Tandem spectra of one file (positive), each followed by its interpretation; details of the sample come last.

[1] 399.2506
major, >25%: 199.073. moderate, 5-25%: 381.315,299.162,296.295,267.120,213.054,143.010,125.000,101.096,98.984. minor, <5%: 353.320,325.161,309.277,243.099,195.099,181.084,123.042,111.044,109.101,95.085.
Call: Level 3: C18H39O7P | [M+H]+ | Tri(butoxyethyl)phosphate or isomer | C(CCC)OCCOP(=O)(OCCOCCCC)OCCOCCCC. Class: Organic acids and derivatives > Organic phosphoric acids and derivatives. RT = 1755 s.
Peak formulas, by exact mass: 98.984 = H4O4P+; 101.096 = C6H13O+; 125.000 = C2H6O4P+; 143.010 = C2H8O5P+; 199.073 = C6H16O5P+; 243.099 = C8H20O6P+; 299.162 = C12H28O6P+

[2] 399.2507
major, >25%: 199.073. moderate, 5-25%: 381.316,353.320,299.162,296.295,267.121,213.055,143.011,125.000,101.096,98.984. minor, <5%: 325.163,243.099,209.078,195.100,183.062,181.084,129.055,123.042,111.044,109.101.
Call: [M+H]+ of C18H39O7P. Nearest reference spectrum Tri(butoxyethyl)phosphate, CCCCOCCOP(=O)(OCCOCCCC)OCCOCCCC; the fit is partial, so an isomer is as likely. Belongs to Organic acids and derivatives / Organic phosphoric acids and derivatives. RT = 1803 s.
Peak formulas, by exact mass: 98.984 = H4O4P+; 101.096 = C6H13O+; 125.000 = C2H6O4P+; 143.011 = C2H8O5P+; 199.073 = C6H16O5P+; 243.099 = C8H20O6P+; 299.162 = C12H28O6P+

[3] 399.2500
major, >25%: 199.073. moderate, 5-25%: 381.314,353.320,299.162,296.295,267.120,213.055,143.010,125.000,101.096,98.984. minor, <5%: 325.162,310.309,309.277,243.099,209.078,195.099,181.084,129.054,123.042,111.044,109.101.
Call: Tentative: Tri(butoxyethyl)phosphate (C18H39O7P, [M+H]+), CCCCOCCOP(=O)(OCCOCCCC)OCCOCCCC, or a close isomer. (Organic acids and derivatives > Organic phosphoric acids and derivatives). RT = 1765 s.
Peak formulas, by exact mass: 98.984 = H4O4P+; 101.096 = C6H13O+; 125.000 = C2H6O4P+; 143.010 = C2H8O5P+; 199.073 = C6H16O5P+; 243.099 = C8H20O6P+; 299.162 = C12H28O6P+

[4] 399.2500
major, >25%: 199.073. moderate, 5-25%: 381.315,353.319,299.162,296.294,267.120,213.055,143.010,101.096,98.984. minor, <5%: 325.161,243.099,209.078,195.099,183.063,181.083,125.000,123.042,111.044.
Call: Tentative: Tri(butoxyethyl)phosphate (C18H39O7P, [M+H]+), CCCCOCCOP(=O)(OCCOCCCC)OCCOCCCC, or a close isomer. Compound class: Organic acids and derivatives > Organic phosphoric acids and derivatives. RT = 1726 s.
Peak formulas, by exact mass: 98.984 = H4O4P+; 101.096 = C6H13O+; 125.000 = C2H6O4P+; 143.010 = C2H8O5P+; 199.073 = C6H16O5P+; 243.099 = C8H20O6P+; 299.162 = C12H28O6P+

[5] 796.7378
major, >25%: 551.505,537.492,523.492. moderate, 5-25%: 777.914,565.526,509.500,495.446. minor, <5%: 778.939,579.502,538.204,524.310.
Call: The ion is C49H98NO6+. Class: Glycerolipids. RT = 1657 s.
Peak formulas, by exact mass: 551.505 = C35H67O4+

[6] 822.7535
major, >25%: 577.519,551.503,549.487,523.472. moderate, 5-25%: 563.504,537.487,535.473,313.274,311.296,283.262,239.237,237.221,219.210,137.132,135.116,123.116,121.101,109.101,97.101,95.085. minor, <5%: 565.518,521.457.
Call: Level 3: TG 48:1 | C51H96O6 | [M+NH4]+. RT = 1666 s.
Peak formulas, by exact mass: 95.085 = C7H11+; 97.101 = C7H13+; 109.101 = C8H13+; 121.101 = C9H13+; 123.116 = C9H15+; 135.116 = C10H15+; 137.132 = C10H17+; 219.210 = C16H27+; 237.221 = C16H29O+; 239.237 = C16H31O+; 283.262 = C18H35O2+; 311.296 = C20H39O2+; 313.274 = C19H37O3+; 523.472 = C33H63O4+; 535.473 = C34H63O4+; 537.487 = C34H65O4+; 549.487 = C35H65O4+; 551.503 = C35H67O4+; 563.504 = C36H67O4+; 577.519 = C37H69O4+

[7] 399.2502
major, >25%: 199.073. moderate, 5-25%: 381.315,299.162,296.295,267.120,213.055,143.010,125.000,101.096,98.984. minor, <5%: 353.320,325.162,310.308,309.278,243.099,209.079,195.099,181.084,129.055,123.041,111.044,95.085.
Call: Level 3: C18H39O7P | [M+H]+ | Tri(butoxyethyl)phosphate or isomer | O(CCCC)CCOP(=O)(OCCOCCCC)OCCOCCCC. Class: Organic phosphoric acids and derivatives. RT = 1773 s.
Peak formulas, by exact mass: 98.984 = H4O4P+; 101.096 = C6H13O+; 125.000 = C2H6O4P+; 143.010 = C2H8O5P+; 199.073 = C6H16O5P+; 243.099 = C8H20O6P+; 299.162 = C12H28O6P+

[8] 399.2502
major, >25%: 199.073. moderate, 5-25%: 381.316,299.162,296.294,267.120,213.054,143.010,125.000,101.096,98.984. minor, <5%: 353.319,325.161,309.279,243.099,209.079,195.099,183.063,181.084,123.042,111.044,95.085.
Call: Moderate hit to Tri(butoxyethyl)phosphate, CCCCOCCOP(=O)(OCCOCCCC)OCCOCCCC; C18H39O7P as [M+H]+. The formula is firmer than the structure. Class: Organic phosphoric acids and derivatives. RT = 1811 s.
Peak formulas, by exact mass: 98.984 = H4O4P+; 101.096 = C6H13O+; 125.000 = C2H6O4P+; 143.010 = C2H8O5P+; 199.073 = C6H16O5P+; 243.099 = C8H20O6P+; 299.162 = C12H28O6P+

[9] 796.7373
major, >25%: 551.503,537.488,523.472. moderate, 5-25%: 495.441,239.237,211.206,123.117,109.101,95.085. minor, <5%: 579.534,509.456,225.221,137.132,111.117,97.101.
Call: Level 3: TG 46:0 | C49H94O6 | [M+NH4]+. RT = 1665 s.
Peak formulas, by exact mass: 95.085 = C7H11+; 109.101 = C8H13+; 123.117 = C9H15+; 211.206 = C14H27O+; 239.237 = C16H31O+; 495.441 = C31H59O4+; 509.456 = C32H61O4+; 523.472 = C33H63O4+; 537.488 = C34H65O4+; 551.503 = C35H67O4+

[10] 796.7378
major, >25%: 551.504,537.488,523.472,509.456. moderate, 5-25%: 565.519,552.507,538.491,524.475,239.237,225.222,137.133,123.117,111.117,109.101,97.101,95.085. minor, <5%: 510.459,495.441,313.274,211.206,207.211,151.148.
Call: Lipid: TG 46:0 (C49H94O6, [M+NH4]+). RT = 1656 s.
Peak formulas, by exact mass: 95.085 = C7H11+; 97.101 = C7H13+; 109.101 = C8H13+; 111.117 = C8H15+; 123.117 = C9H15+; 137.133 = C10H17+; 211.206 = C14H27O+; 225.222 = C15H29O+; 239.237 = C16H31O+; 495.441 = C31H59O4+; 509.456 = C32H61O4+; 523.472 = C33H63O4+; 537.488 = C34H65O4+; 551.504 = C35H67O4+; 565.519 = C36H69O4+

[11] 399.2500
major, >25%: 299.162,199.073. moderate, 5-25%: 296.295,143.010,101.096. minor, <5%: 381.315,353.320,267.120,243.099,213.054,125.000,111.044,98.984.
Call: Tentative: Tri(butoxyethyl)phosphate (C18H39O7P, [M+H]+), CCCCOCCOP(=O)(OCCOCCCC)OCCOCCCC, or a close isomer. Class: Organic acids and derivatives > Organic phosphoric acids and derivatives. RT = 1714 s.
Peak formulas, by exact mass: 98.984 = H4O4P+; 101.096 = C6H13O+; 125.000 = C2H6O4P+; 143.010 = C2H8O5P+; 199.073 = C6H16O5P+; 243.099 = C8H20O6P+; 299.162 = C12H28O6P+

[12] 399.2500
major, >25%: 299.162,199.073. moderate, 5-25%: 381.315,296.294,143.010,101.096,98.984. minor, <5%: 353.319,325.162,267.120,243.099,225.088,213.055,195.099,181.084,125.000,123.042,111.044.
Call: Tentative: Tri(butoxyethyl)phosphate (C18H39O7P, [M+H]+), CCCCOCCOP(=O)(OCCOCCCC)OCCOCCCC, or a close isomer. Class: Organic phosphoric acids and derivatives. RT = 1745 s.
Peak formulas, by exact mass: 98.984 = H4O4P+; 101.096 = C6H13O+; 125.000 = C2H6O4P+; 143.010 = C2H8O5P+; 199.073 = C6H16O5P+; 225.088 = C8H18O5P+; 243.099 = C8H20O6P+; 299.162 = C12H28O6P+

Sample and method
Mass spectrometer: LTQ Velos ETD
Sample: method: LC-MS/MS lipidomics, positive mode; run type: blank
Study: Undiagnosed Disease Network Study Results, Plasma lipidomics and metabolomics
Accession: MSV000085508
